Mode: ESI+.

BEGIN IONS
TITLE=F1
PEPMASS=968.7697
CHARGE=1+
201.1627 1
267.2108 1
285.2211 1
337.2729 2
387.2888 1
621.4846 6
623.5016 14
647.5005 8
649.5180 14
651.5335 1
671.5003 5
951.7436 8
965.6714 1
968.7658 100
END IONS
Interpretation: triacylglycerol; TG 60:12; C63H98O6; [M+NH4]+. It comes off at 9.8 min.
Peak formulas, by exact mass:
- 267.2108 C20H27+
- 285.2211 C20H29O+
- 337.2729 C21H37O3+
- 387.2888 C25H39O3+
- 623.5016 C41H67O4+
- 647.5005 C43H67O4+
- 649.5180 C43H69O4+
- 671.5003 C45H67O4+
- 951.7436 C63H99O6+
- 968.7658 C63H102NO6+ precursor

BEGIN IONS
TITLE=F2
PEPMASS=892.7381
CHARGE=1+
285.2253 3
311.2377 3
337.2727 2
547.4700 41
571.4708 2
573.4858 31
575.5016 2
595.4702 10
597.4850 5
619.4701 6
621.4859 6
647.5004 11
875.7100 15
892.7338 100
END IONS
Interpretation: Lipid: TG 54:8 (C57H94O6, [M+NH4]+). Sum composition; the individual chains are not resolved. It comes off at 9.8 min.
Peak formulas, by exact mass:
- 311.2377 C22H31O+
- 337.2727 C21H37O3+
- 547.4700 C35H63O4+
- 571.4708 C37H63O4+
- 573.4858 C37H65O4+
- 575.5016 C37H67O4+
- 595.4702 C39H63O4+
- 597.4850 C39H65O4+
- 619.4701 C41H63O4+
- 621.4859 C41H65O4+
- 647.5004 C43H67O4+
- 875.7100 C57H95O6+
- 892.7338 C57H98NO6+ precursor

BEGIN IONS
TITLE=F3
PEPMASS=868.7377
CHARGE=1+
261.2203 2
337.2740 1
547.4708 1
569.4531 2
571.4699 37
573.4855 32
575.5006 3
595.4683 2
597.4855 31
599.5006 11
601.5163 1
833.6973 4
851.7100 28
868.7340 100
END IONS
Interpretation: triacylglycerol; TG 52:6; C55H94O6; [M+NH4]+. It comes off at 9.8 min.
Peak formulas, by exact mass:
- 261.2203 C18H29O+
- 337.2740 C21H37O3+
- 571.4699 C37H63O4+
- 573.4855 C37H65O4+
- 575.5006 C37H67O4+
- 597.4855 C39H65O4+
- 599.5006 C39H67O4+
- 851.7100 C55H95O6+
- 868.7340 C55H98NO6+ precursor

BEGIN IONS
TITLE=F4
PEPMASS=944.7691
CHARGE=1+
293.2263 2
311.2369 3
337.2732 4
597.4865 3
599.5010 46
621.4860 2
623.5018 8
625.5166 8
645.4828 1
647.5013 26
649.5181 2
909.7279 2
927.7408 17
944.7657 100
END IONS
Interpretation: triacylglycerol; TG 58:10; C61H98O6; [M+NH4]+. Sum composition; the individual chains are not resolved. It comes off at 9.9 min.
Peak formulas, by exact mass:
- 311.2369 C22H31O+
- 337.2732 C21H37O3+
- 597.4865 C39H65O4+
- 599.5010 C39H67O4+
- 621.4860 C41H65O4+
- 623.5018 C41H67O4+
- 625.5166 C41H69O4+
- 647.5013 C43H67O4+
- 649.5181 C43H69O4+
- 927.7408 C61H99O6+
- 944.7657 C61H102NO6+ precursor

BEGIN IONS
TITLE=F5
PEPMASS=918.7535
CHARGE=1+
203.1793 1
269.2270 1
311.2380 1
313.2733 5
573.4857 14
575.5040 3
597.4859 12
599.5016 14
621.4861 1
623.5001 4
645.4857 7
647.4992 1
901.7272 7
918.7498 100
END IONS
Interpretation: Lipid: TG 56:9 (C59H96O6, [M+NH4]+). It comes off at 9.9 min.
Peak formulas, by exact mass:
- 203.1793 C15H23+
- 269.2270 C20H29+
- 311.2380 C22H31O+
- 313.2733 C19H37O3+
- 573.4857 C37H65O4+
- 575.5040 C37H67O4+
- 597.4859 C39H65O4+
- 599.5016 C39H67O4+
- 621.4861 C41H65O4+
- 645.4857 C43H65O4+
- 901.7272 C59H97O6+
- 918.7498 C59H100NO6+ precursor

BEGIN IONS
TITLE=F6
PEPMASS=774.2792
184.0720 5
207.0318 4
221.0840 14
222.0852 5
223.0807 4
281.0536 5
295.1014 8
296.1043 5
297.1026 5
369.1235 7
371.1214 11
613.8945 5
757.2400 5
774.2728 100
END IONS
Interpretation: No confident match or formula. It comes off at 9.1 min.

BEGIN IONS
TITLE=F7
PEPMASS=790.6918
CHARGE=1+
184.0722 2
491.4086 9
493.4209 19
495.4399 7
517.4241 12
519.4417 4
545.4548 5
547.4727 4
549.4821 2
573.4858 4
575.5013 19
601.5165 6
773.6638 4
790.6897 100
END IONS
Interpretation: Level 3: TG 46:3 | C49H88O6 | [M+NH4]+. It comes off at 9.6 min.
Peak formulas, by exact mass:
- 491.4086 C31H55O4+
- 495.4399 C31H59O4+
- 517.4241 C33H57O4+
- 519.4417 C33H59O4+
- 545.4548 C35H61O4+
- 547.4727 C35H63O4+
- 573.4858 C37H65O4+
- 575.5013 C37H67O4+
- 601.5165 C39H69O4+
- 773.6638 C49H89O6+
- 790.6897 C49H92NO6+ precursor

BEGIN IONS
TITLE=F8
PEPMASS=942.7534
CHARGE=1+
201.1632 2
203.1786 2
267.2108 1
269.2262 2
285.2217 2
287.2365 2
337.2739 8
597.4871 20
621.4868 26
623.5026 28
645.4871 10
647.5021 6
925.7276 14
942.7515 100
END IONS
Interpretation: [M+NH4]+ of TG 58:11, C61H96O6 (rule-based lipid annotation). It comes off at 9.7 min.
Peak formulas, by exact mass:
- 201.1632 C15H21+
- 203.1786 C15H23+
- 267.2108 C20H27+
- 269.2262 C20H29+
- 285.2217 C20H29O+
- 287.2365 C20H31O+
- 337.2739 C21H37O3+
- 597.4871 C39H65O4+
- 621.4868 C41H65O4+
- 623.5026 C41H67O4+
- 645.4871 C43H65O4+
- 647.5021 C43H67O4+
- 925.7276 C61H97O6+
- 942.7515 C61H100NO6+ precursor

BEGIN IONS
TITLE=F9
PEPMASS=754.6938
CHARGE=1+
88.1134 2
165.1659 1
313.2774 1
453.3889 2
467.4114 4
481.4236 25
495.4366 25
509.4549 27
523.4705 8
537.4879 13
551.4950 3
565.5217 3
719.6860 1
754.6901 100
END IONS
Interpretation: [M+NH4]+ of TG 43:0, C46H88O6 (rule-based lipid annotation). It comes off at 9.9 min.
Peak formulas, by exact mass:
- 467.4114 C29H55O4+
- 481.4236 C30H57O4+
- 509.4549 C32H61O4+
- 523.4705 C33H63O4+
- 537.4879 C34H65O4+
- 565.5217 C36H69O4+
- 754.6901 C46H92NO6+ precursor

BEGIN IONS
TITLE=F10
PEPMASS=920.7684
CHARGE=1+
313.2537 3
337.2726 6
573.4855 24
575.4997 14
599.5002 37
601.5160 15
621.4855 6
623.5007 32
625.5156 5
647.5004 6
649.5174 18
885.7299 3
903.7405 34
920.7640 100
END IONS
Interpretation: Lipid: TG 56:8 (C59H98O6, [M+NH4]+). It comes off at 9.9 min.
Peak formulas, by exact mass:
- 313.2537 C22H33O+
- 337.2726 C21H37O3+
- 573.4855 C37H65O4+
- 621.4855 C41H65O4+
- 623.5007 C41H67O4+
- 647.5004 C43H67O4+
- 649.5174 C43H69O4+
- 885.7299 C59H97O5+
- 903.7405 C59H99O6+
- 920.7640 C59H102NO6+ precursor

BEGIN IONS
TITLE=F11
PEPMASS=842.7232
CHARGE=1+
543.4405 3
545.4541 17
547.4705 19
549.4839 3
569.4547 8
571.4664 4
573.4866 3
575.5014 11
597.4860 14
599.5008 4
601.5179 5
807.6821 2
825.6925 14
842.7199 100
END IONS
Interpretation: triacylglycerol; TG 50:5; C53H92O6; [M+NH4]+. It comes off at 9.8 min.
Peak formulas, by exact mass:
- 543.4405 C35H59O4+
- 545.4541 C35H61O4+
- 547.4705 C35H63O4+
- 569.4547 C37H61O4+
- 573.4866 C37H65O4+
- 575.5014 C37H67O4+
- 597.4860 C39H65O4+
- 599.5008 C39H67O4+
- 601.5179 C39H69O4+
- 842.7199 C53H96NO6+ precursor

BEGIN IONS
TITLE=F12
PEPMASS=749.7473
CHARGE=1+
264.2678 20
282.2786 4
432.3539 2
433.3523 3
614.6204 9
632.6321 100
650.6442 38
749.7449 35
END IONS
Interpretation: Lipid Cer 48:2;O2 (C48H93NO3, [M+NH4]+); chains and positions are not fixed. (p = 0.91). It comes off at 8.9 min.
Peak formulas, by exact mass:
- 264.2678 C18H34N+
- 632.6321 C42H82NO2+
- 650.6442 C42H84NO3+
- 749.7449 C48H97N2O3+ precursor

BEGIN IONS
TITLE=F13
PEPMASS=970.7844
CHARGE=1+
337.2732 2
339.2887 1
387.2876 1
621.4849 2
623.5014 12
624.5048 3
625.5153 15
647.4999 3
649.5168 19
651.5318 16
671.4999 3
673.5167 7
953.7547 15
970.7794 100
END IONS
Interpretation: triacylglycerol; TG 60:11; C63H100O6; [M+NH4]+. It comes off at 10.0 min.
Peak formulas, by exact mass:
- 337.2732 C21H37O3+
- 339.2887 C21H39O3+
- 387.2876 C25H39O3+
- 621.4849 C41H65O4+
- 623.5014 C41H67O4+
- 649.5168 C43H69O4+
- 651.5318 C43H71O4+
- 673.5167 C45H69O4+
- 953.7547 C63H101O6+
- 970.7794 C63H104NO6+ precursor

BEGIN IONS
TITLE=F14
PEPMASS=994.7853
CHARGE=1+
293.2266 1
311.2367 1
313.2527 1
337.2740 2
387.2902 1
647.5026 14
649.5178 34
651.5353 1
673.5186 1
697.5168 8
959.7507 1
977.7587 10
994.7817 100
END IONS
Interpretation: Lipid: TG 62:13 (C65H100O6, [M+NH4]+). It comes off at 9.9 min.
Peak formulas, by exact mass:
- 311.2367 C22H31O+
- 337.2740 C21H37O3+
- 647.5026 C43H67O4+
- 649.5178 C43H69O4+
- 697.5168 C47H69O4+
- 977.7587 C65H101O6+
- 994.7817 C65H104NO6+ precursor

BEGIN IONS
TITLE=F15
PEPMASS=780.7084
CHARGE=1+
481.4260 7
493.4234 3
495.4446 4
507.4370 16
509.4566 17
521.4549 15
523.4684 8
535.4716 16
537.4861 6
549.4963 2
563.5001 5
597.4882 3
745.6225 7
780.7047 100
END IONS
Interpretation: triacylglycerol; TG 45:1; C48H90O6; [M+NH4]+. It comes off at 9.9 min.
Peak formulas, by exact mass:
- 481.4260 C30H57O4+
- 493.4234 C31H57O4+
- 509.4566 C32H61O4+
- 521.4549 C33H61O4+
- 535.4716 C34H63O4+
- 537.4861 C34H65O4+
- 780.7047 C48H94NO6+ precursor

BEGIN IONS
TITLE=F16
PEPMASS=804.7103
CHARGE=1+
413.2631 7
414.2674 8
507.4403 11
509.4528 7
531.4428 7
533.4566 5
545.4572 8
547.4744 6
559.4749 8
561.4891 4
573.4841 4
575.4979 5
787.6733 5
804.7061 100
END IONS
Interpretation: triacylglycerol; TG 47:3; C50H90O6; [M+NH4]+. It comes off at 9.8 min.
Peak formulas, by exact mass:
- 507.4403 C32H59O4+
- 531.4428 C34H59O4+
- 533.4566 C34H61O4+
- 545.4572 C35H61O4+
- 547.4744 C35H63O4+
- 559.4749 C36H63O4+
- 561.4891 C36H65O4+
- 804.7061 C50H94NO6+ precursor

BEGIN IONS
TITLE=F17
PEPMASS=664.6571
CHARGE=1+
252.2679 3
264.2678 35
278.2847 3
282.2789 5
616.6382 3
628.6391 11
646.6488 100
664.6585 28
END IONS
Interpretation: ceramide; Cer 18:1;O2/25:0; C43H85NO3; [M+H]+. It comes off at 9.0 min.
Peak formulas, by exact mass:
- 264.2678 C18H34N+
- 282.2789 C18H36NO+
- 628.6391 C43H82NO+
- 646.6488 C43H84NO2+
- 664.6585 C43H86NO3+ precursor

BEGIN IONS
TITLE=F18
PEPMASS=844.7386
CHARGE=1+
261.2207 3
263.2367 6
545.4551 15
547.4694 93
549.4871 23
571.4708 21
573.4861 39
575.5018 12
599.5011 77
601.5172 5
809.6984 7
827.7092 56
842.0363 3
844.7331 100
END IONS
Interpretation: [M+NH4]+ of TG 50:4, C53H94O6 (rule-based lipid annotation). It comes off at 9.9 min.
Peak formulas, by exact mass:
- 263.2367 C18H31O+
- 545.4551 C35H61O4+
- 549.4871 C35H65O4+
- 571.4708 C37H63O4+
- 573.4861 C37H65O4+
- 575.5018 C37H67O4+
- 599.5011 C39H67O4+
- 601.5172 C39H69O4+
- 809.6984 C53H93O5+
- 827.7092 C53H95O6+
- 844.7331 C53H98NO6+ precursor

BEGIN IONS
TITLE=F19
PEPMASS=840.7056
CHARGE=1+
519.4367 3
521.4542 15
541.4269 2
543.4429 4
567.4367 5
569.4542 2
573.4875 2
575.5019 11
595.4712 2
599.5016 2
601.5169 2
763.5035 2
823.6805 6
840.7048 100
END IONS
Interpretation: [M+NH4]+ of TG 50:6, C53H90O6 (rule-based lipid annotation). It comes off at 9.6 min.
Peak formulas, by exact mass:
- 521.4542 C33H61O4+
- 541.4269 C35H57O4+
- 543.4429 C35H59O4+
- 569.4542 C37H61O4+
- 573.4875 C37H65O4+
- 575.5019 C37H67O4+
- 595.4712 C39H63O4+
- 599.5016 C39H67O4+
- 601.5169 C39H69O4+
- 823.6805 C53H91O6+
- 840.7048 C53H94NO6+ precursor

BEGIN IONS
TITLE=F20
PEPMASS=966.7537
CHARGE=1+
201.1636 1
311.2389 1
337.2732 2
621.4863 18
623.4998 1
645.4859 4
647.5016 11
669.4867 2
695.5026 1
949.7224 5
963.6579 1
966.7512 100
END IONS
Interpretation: triacylglycerol; TG 60:13; C63H96O6; [M+NH4]+. It comes off at 9.7 min.
Peak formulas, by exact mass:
- 337.2732 C21H37O3+
- 621.4863 C41H65O4+
- 645.4859 C43H65O4+
- 647.5016 C43H67O4+
- 669.4867 C45H65O4+
- 695.5026 C47H67O4+
- 966.7512 C63H100NO6+ precursor

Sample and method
Sample origin: Rattus norvegicus
Study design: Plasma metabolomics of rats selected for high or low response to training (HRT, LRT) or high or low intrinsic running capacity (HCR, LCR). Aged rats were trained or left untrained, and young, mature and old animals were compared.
Time: 14 week of age
Treatment: untrained control
Material: plasma
Sex: Male
Method: RP LC-QTOF
Strain: high capacity runner (HCR)
Dataset: Metabolomics Workbench ST000759 - GNPS - Age and exercise effect on metabolomics in rats
